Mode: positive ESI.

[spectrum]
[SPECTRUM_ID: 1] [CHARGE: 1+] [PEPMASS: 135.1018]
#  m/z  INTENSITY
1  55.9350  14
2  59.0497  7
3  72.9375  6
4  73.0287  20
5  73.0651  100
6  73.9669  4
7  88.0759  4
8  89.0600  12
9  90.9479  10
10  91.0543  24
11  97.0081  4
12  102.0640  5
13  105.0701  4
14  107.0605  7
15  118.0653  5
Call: Ion C6H15O3+, likely [M+H]+ of C6H14O3; structure open. Class: Organooxygen compounds. Observed at 0.2 min.
Structure candidates for C6H14O3 [M+H]+, most likely first: 0.62 2-(2-Ethoxyethoxy)ethanol, CCOCCOCCO; 0.38 none of these
Annotated peaks: 89.0600 C4H9O2+ loss of C2H6O; 73.0651 C4H9O+ loss of C2H6O2; 73.0287 C3H5O2+ loss of C3H10O; 59.0497 C3H7O+ loss of C3H8O2

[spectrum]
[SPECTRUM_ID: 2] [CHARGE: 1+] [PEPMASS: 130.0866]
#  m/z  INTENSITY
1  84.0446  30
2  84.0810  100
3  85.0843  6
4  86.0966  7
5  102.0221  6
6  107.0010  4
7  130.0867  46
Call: Ion C6H12NO2+, likely [M+H]+ of C6H11NO2; structure open. Class: Carboxylic acids and derivatives. Observed at 0.2 min.
Structure candidates for C6H11NO2 [M+H]+, most likely first: 0.34 Pipecolic acid, O=C(O)C1CCCCN1; 0.66 none of these
Annotated peaks: 130.0867 C6H12NO2+ (precursor); 86.0966 C5H12N+ loss of CO2; 84.0810 C5H10N+ loss of CH2O2; 84.0446 C4H6NO+ loss of C2H6O

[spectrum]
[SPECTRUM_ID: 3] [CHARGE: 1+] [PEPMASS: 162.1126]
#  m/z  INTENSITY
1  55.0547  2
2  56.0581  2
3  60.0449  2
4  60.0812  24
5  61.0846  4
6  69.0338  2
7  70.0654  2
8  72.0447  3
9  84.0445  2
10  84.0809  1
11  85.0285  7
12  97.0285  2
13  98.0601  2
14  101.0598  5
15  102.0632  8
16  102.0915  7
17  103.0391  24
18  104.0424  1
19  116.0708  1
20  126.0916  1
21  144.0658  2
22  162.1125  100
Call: Ion formula C7H16NO3+; adduct and structure open. Observed at 0.2 min.
Annotated peaks: 162.1125 C7H16NO3+ (precursor); 126.0916 C7H12NO+ loss of 2 H2O; 116.0708 C5H10NO2+ loss of C2H6O; 103.0391 C4H7O3+ loss of C3H9N; 102.0915 C5H12NO+ loss of C2H4O2; 101.0598 C5H9O2+ loss of C2H7NO; 98.0601 C5H8NO+ loss of C2H8O2; 85.0285 C4H5O2+ loss of C3H11NO; 84.0809 C5H10N+ loss of C2H6O3; 84.0445 C4H6NO+ loss of C3H10O2; 72.0447 C3H6NO+ loss of C4H10O2; 70.0654 C4H8N+ loss of C3H8O3; 69.0338 C4H5O+ loss of C3H11NO2; 60.0812 C3H10N+ loss of C4H6O3; 60.0449 C2H6NO+ loss of C5H10O2; 55.0547 C4H7+ loss of C3H9NO3

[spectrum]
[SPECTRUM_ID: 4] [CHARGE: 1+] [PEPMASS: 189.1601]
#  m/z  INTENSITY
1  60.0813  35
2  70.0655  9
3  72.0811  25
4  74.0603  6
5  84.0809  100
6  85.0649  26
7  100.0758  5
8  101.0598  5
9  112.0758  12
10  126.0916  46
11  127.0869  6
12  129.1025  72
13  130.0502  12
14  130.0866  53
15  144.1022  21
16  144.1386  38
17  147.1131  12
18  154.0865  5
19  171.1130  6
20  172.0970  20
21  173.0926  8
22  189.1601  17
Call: Ion formula C9H21N2O2+; adduct and structure open. Observed at 0.2 min.
Annotated peaks: 189.1601 C9H21N2O2+ (precursor); 147.1131 C6H15N2O2+ loss of C3H6; 144.1386 C8H18NO+ loss of CH3NO; 144.1022 C7H14NO2+ loss of C2H7N; 130.0866 C6H12NO2+ loss of C3H9N; 129.1025 C6H13N2O+ loss of C3H8O; 127.0869 C6H11N2O+ loss of C3H10O; 126.0916 C7H12NO+ loss of C2H9NO; 112.0758 C6H10NO+ loss of C3H11NO; 101.0598 C5H9O2+ loss of C4H12N2; 100.0758 C5H10NO+ loss of C4H11NO; 85.0649 C5H9O+ loss of C4H12N2O; 84.0809 C5H10N+ loss of C4H11NO2; 74.0603 C3H8NO+ loss of C6H13NO; 72.0811 C4H10N+ loss of C5H11NO2; 70.0655 C4H8N+ loss of C5H13NO2; 60.0813 C3H10N+ loss of C6H11NO2

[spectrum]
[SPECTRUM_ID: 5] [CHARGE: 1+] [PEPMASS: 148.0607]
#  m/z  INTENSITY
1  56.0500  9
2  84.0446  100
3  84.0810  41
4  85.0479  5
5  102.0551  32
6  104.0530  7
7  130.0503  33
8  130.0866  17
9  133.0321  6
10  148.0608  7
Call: C5H9NO4, seen as [M+H]+; assigned to glutamic acid, NC(CCC(=O)O)C(=O)O. Class: Carboxylic acids and derivatives. Observed at 0.3 min.
Structure candidates for C5H9NO4 [M+H]+, most likely first: 0.99 glutamic acid, NC(CCC(=O)O)C(=O)O; 0.01 none of these
Annotated peaks: 148.0608 C5H10NO4+ (precursor); 130.0503 C5H8NO3+ loss of H2O; 102.0551 C4H8NO2+ loss of CH2O2; 84.0446 C4H6NO+ loss of CH2O2 + H2O; 56.0500 C3H6N+ loss of C2H4O4

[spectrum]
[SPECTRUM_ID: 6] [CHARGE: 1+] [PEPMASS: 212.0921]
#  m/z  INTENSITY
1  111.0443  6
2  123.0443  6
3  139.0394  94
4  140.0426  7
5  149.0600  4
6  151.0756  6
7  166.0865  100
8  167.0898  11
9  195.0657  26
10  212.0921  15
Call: Neutral formula C10H13NO4 ([M+H]+); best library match methyldopa, SMILES CC(N)(Cc1ccc(O)c(O)c1)C(=O)O. Compound class: Phenylpropanoids and polyketides > Phenylpropanoic acids. Observed at 0.3 min.
Annotated peaks: 212.0921 C10H14NO4+ (precursor); 195.0657 C10H11O4+ loss of NH3; 166.0865 C9H12NO2+ loss of CH2O2; 151.0756 C9H11O2+ loss of CH3NO2; 149.0600 C9H9O2+ loss of CH5NO2; 139.0394 C7H7O3+ loss of C3H7NO; 123.0443 C7H7O2+ from *Cc1ccc(O)c(O)c1; 111.0443 C6H7O2+ from *c1ccc(O)c(O)c1

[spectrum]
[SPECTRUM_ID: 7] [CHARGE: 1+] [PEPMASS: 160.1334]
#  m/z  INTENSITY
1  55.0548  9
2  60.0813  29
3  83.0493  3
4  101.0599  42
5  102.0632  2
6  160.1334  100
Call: Ion formula C8H18NO2+; adduct and structure open. Observed at 0.3 min.
Annotated peaks: 160.1334 C8H18NO2+ (precursor); 101.0599 C5H9O2+ loss of C3H9N; 83.0493 C5H7O+ loss of C3H11NO; 60.0813 C3H10N+ loss of C5H8O2; 55.0548 C4H7+ loss of C4H11NO2

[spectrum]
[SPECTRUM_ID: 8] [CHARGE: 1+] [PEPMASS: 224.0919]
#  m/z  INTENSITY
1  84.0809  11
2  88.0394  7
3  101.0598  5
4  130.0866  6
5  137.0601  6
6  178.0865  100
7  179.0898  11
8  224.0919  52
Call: Ion C11H14NO4+, likely [M+H]+ of C11H13NO4; structure open. Class: Tetrahydroisoquinolines. Observed at 0.3 min.
Structure candidates for C11H13NO4 [M+H]+, most likely first: 0.49 CC1(C(=O)O)NCCc2cc(O)c(O)cc21; 0.14 CC1NC(C(=O)O)Cc2cc(O)c(O)cc21; 0.37 none of these
Annotated peaks: 224.0919 C11H14NO4+ (precursor); 178.0865 C10H12NO2+ loss of CH2O2; 137.0601 C8H9O2+ loss of C3H5NO2; 101.0598 C5H9O2+ loss of C6H5NO2; 88.0394 C3H6NO2+ loss of C8H8O2; 84.0809 C5H10N+ loss of C6H4O4

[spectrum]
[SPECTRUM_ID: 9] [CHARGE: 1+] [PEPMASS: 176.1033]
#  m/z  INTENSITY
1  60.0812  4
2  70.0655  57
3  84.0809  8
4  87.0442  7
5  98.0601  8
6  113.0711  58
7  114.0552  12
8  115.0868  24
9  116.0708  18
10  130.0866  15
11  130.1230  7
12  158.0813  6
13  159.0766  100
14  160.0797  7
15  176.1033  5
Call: Citrulline, C6H13N3O3, [M+H]+, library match (level 2). SMILES NC(=O)NCCCC(N)C(=O)O. Belongs to Carboxylic acids and derivatives. Observed at 0.3 min.
Annotated peaks: 176.1033 C6H14N3O3+ (precursor); 159.0766 C6H11N2O3+ loss of NH3; 116.0708 C5H10NO2+ from *CCCC(N)C(=O)O; 115.0868 C5H11N2O+ loss of CH3NO2; 114.0552 C5H8NO2+ loss of CH6N2O; 113.0711 C5H9N2O+ loss of CH5NO2; 70.0655 C4H8N+ loss of C2H6N2O3

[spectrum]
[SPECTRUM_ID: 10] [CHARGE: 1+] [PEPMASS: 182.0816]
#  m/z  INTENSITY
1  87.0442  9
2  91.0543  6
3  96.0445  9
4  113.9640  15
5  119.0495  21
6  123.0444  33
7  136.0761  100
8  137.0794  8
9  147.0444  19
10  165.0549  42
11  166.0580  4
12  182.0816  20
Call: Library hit: Tyrosine; C9H11NO3; [M+H]+; NC(Cc1ccc(O)cc1)C(=O)O. Belongs to Carboxylic acids and derivatives. Observed at 0.3 min.
Annotated peaks: 182.0816 C9H12NO3+ (precursor); 165.0549 C9H9O3+ loss of NH3; 147.0444 C9H7O2+ loss of H2O + NH3; 136.0761 C8H10NO+ loss of CH2O2; 123.0444 C7H7O2+ loss of C2H5NO; 119.0495 C8H7O+ loss of CH5NO2; 91.0543 C7H7+ loss of C2H5NO3

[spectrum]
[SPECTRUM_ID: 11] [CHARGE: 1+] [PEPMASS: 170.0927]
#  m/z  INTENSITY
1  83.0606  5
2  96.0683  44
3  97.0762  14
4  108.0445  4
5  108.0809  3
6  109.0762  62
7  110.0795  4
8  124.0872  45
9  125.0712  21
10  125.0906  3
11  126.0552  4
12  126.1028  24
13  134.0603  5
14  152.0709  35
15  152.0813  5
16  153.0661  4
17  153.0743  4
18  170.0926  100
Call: Level 3: C7H11N3O2 | [M+H]+ | 3-methylhistidine or isomer | NC(Cc1cncn1C)C(=O)O Ambiguous: 1-Methyl-L-histidine (Cn1cnc(CC(N)C(=O)O)c1) fits too. Class: Organic acids and derivatives > Carboxylic acids and derivatives. Observed at 0.3 min.
Annotated peaks: 170.0926 C7H12N3O2+ (precursor); 153.0661 C7H9N2O2+ loss of NH3; 126.1028 C6H12N3+ loss of CO2; 125.0712 C6H9N2O+ loss of CH3NO; 124.0872 C6H10N3+ loss of CH2O2; 109.0762 C6H9N2+ loss of CH3NO2; 97.0762 C5H9N2+ loss of C2H3NO2; 83.0606 C4H7N2+ loss of C3H5NO2

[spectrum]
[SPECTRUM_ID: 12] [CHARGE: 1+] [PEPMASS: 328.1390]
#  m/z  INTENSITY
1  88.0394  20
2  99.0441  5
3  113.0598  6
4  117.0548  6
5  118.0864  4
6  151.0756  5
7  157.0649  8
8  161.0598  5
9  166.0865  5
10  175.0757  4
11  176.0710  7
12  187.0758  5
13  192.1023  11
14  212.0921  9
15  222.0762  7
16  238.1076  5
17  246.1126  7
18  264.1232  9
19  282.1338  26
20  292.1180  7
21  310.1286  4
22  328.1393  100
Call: Ion C15H22NO7+, likely [M+H]+ of C15H21NO7; structure open. Observed at 0.3 min.
Annotated peaks: 328.1393 C15H22NO7+ (precursor); 310.1286 C15H20NO6+ loss of H2O; 292.1180 C15H18NO5+ loss of 2 H2O; 282.1338 C14H20NO5+ loss of CH2O2; 264.1232 C14H18NO4+ loss of CH2O2 + H2O; 246.1126 C14H16NO3+ loss of CH6O4; 238.1076 C12H16NO4+ loss of C3H6O3; 222.0762 C11H12NO4+ loss of C4H10O3; 212.0921 C10H14NO4+ loss of C5H8O3; 192.1023 C11H14NO2+ loss of C4H8O5; 187.0758 C12H11O2+ loss of C3H11NO5; 176.0710 C10H10NO2+ loss of C5H12O5; 175.0757 C11H11O2+ loss of C4H11NO5; 166.0865 C9H12NO2+ loss of C6H10O5; 161.0598 C10H9O2+ loss of C5H13NO5; 157.0649 C11H9O+ loss of C4H13NO6; 151.0756 C9H11O2+ loss of C6H11NO5; 118.0864 C5H12NO2+; 117.0548 C5H9O3+; 113.0598 C6H9O2+; 99.0441 C5H7O2+; 88.0394 C3H6NO2+

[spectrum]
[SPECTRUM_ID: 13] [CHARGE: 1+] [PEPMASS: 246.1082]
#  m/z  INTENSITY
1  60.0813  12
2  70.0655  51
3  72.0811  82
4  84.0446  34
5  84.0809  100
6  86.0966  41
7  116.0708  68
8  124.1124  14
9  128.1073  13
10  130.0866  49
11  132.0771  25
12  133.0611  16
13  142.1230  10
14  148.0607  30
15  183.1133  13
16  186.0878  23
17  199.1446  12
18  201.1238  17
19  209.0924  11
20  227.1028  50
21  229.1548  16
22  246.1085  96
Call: Ion formula C9H16N3O5+; adduct and structure open. Observed at 0.3 min.
Annotated peaks: 246.1085 C9H16N3O5+ (precursor); 186.0878 C7H12N3O3+ loss of C2H4O2; 148.0607 C5H10NO4+ loss of C4H6N2O; 142.1230 C8H16NO+ loss of CN2O4; 133.0611 C4H9N2O3+ loss of C5H7NO2; 132.0771 C4H10N3O2+ loss of C5H6O3; 130.0866 C6H12NO2+ loss of C3H4N2O3; 128.1073 C7H14NO+ loss of C2H2N2O4; 124.1124 C8H14N+ loss of CH2N2O5; 116.0708 C5H10NO2+ loss of C4H6N2O3; 86.0966 C5H12N+ loss of C4H4N2O5; 84.0809 C5H10N+ loss of C4H6N2O5; 84.0446 C4H6NO+ loss of C5H10N2O4; 72.0811 C4H10N+ loss of C5H6N2O5; 70.0655 C4H8N+ loss of C5H8N2O5; 60.0813 C3H10N+ loss of C6H6N2O5

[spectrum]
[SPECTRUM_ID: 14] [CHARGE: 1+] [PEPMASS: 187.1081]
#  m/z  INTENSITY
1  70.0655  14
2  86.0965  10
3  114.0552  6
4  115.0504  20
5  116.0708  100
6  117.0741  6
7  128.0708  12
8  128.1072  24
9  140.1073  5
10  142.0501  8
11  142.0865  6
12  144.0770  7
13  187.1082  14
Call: Ion C8H15N2O3+, likely [M+H]+ of C8H14N2O3; structure open. Class: Carboxylic acids and derivatives. Observed at 0.3 min.
Structure candidates for C8H14N2O3 [M+H]+, most likely first: 0.47 Alanyl-proline, CC(N)C(=O)N1CCCC1C(=O)O; 0.04 1-[2-(methylamino)acetyl]pyrrolidine-2-carboxylic acid, CNCC(=O)N1CCCC1C(=O)O; 0.49 none of these
Annotated peaks: 187.1082 C8H15N2O3+ (precursor); 142.0865 C7H12NO2+ loss of CH3NO; 142.0501 C6H8NO3+ loss of C2H7N; 128.1072 C7H14NO+ loss of CHNO2; 128.0708 C6H10NO2+ loss of C2H5NO; 116.0708 C5H10NO2+ loss of C3H5NO; 115.0504 C4H7N2O2+ loss of C4H8O; 114.0552 C5H8NO2+ loss of C3H7NO; 86.0965 C5H12N+ loss of C3H3NO3; 70.0655 C4H8N+ loss of C4H7NO3

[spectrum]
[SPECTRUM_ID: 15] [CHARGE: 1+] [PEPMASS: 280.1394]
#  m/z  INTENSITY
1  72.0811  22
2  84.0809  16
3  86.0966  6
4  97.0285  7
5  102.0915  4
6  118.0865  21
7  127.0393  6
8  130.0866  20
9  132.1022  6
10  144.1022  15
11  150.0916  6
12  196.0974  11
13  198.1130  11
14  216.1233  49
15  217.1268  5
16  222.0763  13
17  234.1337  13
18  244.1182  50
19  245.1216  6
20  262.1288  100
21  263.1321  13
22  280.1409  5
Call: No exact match. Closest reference: a known compound, CC(C)CC(NC(C=O)C(O)C(O)C(O)CO)C(=O)O ([M+H]+ 294.1547), shifted by -14.0157 (-CH2). Likely C11H21NO7, observed as [M+H]+. The link is tentative. Observed at 0.3 min.
Annotated peaks: 280.1409 C11H22NO7+ (precursor); 262.1288 C11H20NO6+ loss of H2O; 244.1182 C11H18NO5+ loss of 2 H2O; 234.1337 C10H20NO5+ loss of CH2O2; 216.1233 C10H18NO4+ loss of CH2O2 + H2O; 198.1130 C10H16NO3+ loss of CH6O4; 196.0974 C10H14NO3+ loss of CH8O4; 150.0916 C9H12NO+ loss of C2H10O6; 144.1022 C7H14NO2+ loss of C4H8O5; 132.1022 C6H14NO2+ loss of C5H8O5; 127.0393 C6H7O3+ loss of C5H15NO4; 118.0865 C5H12NO2+ loss of C6H10O5; 97.0285 C5H5O2+ loss of C6H17NO5; 86.0966 C5H12N+ loss of C6H10O7; 72.0811 C4H10N+

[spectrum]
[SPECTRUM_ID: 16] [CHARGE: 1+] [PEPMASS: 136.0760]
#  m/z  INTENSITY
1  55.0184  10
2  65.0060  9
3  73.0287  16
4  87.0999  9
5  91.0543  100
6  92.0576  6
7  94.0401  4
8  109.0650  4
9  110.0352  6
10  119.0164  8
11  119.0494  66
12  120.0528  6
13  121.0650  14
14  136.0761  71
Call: Ion formula C8H10NO+; adduct and structure open. May be an in-source fragment. Observed at 0.3 min.
Annotated peaks: 136.0761 C8H10NO+ (precursor); 119.0494 C8H7O+ loss of NH3; 109.0650 C7H9O+ loss of HCN; 91.0543 C7H7+ loss of CH3NO; 55.0184 C3H3O+ loss of C5H7N

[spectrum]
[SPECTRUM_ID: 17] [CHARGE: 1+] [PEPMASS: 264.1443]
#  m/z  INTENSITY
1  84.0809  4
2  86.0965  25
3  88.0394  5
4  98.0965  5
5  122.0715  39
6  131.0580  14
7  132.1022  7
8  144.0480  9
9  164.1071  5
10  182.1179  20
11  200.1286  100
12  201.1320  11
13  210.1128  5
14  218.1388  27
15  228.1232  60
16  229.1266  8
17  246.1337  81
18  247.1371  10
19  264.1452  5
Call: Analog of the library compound (CC(C)CC(NC(C=O)C(O)C(O)C(O)CO)C(=O)O); mass difference -30.0106, -CH2O. That gives C11H21NO6 ([M+H]+). The scaffold is a hypothesis. Observed at 0.4 min.
Annotated peaks: 264.1452 C11H22NO6+ (precursor); 246.1337 C11H20NO5+ loss of H2O; 228.1232 C11H18NO4+ loss of 2 H2O; 218.1388 C10H20NO4+ loss of CH2O2; 210.1128 C11H16NO3+ loss of 3 H2O; 200.1286 C10H18NO3+ loss of CH2O2 + H2O; 182.1179 C10H16NO2+ loss of CH6O4; 164.1071 C10H14NO+ loss of CH8O5; 132.1022 C6H14NO2+ loss of C5H8O4; 98.0965 C6H12N+ loss of C5H10O6; 88.0394 C3H6NO2+ loss of C8H16O4; 86.0965 C5H12N+ loss of C6H10O6

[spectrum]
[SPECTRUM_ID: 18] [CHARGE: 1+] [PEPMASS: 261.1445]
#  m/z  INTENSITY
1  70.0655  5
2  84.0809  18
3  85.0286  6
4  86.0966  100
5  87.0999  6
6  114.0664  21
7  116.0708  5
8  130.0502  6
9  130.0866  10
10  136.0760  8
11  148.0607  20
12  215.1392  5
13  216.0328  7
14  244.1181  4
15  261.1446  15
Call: Tentative: Leu-Glu (C11H20N2O5, [M+H]+), CC(C)CC(N)C(=O)NC(CCC(=O)O)C(=O)O, or a close isomer. Belongs to Organic acids and derivatives / Carboxylic acids and derivatives. Observed at 0.4 min.
Annotated peaks: 261.1446 C11H21N2O5+ (precursor); 215.1392 C10H19N2O3+ loss of CH2O2; 148.0607 C5H10NO4+ loss of C6H11NO; 136.0760 C8H10NO+ loss of C3H11NO4; 130.0866 C6H12NO2+ loss of C5H9NO3; 130.0502 C5H8NO3+ loss of C6H13NO2; 86.0966 C5H12N+ loss of C6H9NO5; 85.0286 C4H5O2+ loss of C7H16N2O3; 84.0809 C5H10N+ loss of C6H11NO5; 70.0655 C4H8N+ loss of C7H13NO5

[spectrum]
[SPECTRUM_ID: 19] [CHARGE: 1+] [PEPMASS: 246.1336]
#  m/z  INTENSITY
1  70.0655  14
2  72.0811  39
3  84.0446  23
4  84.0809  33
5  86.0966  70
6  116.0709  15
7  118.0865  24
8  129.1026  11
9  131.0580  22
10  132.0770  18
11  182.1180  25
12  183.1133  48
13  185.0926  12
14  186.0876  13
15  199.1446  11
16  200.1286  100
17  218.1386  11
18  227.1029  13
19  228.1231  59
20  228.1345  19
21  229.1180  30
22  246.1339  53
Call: Ion formula C11H20NO5+; adduct and structure open. Class: Carboxylic acids and derivatives. Observed at 0.4 min.
Annotated peaks: 246.1339 C11H20NO5+ (precursor); 228.1231 C11H18NO4+ loss of H2O; 218.1386 C10H20NO4+ loss of CO; 200.1286 C10H18NO3+ loss of CH2O2; 182.1180 C10H16NO2+ loss of CH2O2 + H2O; 118.0865 C5H12NO2+ loss of C6H8O3; 116.0709 C5H10NO2+ loss of C6H10O3; 86.0966 C5H12N+ loss of C6H8O5; 84.0809 C5H10N+ loss of C6H10O5; 84.0446 C4H6NO+ loss of C7H14O4; 72.0811 C4H10N+ loss of C7H10O5; 70.0655 C4H8N+ loss of C7H12O5

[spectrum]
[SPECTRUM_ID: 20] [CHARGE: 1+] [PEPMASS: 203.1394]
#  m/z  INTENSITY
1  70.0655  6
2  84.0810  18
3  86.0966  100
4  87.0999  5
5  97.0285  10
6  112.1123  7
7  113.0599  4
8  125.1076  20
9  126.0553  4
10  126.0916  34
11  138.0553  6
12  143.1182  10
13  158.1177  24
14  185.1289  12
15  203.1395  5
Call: Ion formula C9H19N2O3+; adduct and structure open. Observed at 0.4 min.
Annotated peaks: 203.1395 C9H19N2O3+ (precursor); 185.1289 C9H17N2O2+ loss of H2O; 158.1177 C8H16NO2+ loss of CH3NO; 143.1182 C7H15N2O+ loss of C2H4O2; 126.0916 C7H12NO+ loss of C2H7NO2; 126.0553 C6H8NO2+ loss of C3H11NO; 125.1076 C7H13N2+ loss of C2H6O3; 113.0599 C6H9O2+ loss of C3H10N2O; 112.1123 C7H14N+ loss of C2H5NO3; 97.0285 C5H5O2+ loss of C4H14N2O; 86.0966 C5H12N+ loss of C4H7NO3; 84.0810 C5H10N+ loss of C4H9NO3; 70.0655 C4H8N+ loss of C5H11NO3

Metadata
Organism: Homo sapiens
Acquired on: Q Exactive
Study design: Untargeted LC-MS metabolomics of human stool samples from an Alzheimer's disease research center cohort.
Material: stool
Project: U19 Stanford ADRC Samples
Tags: metabolomics, stool samples
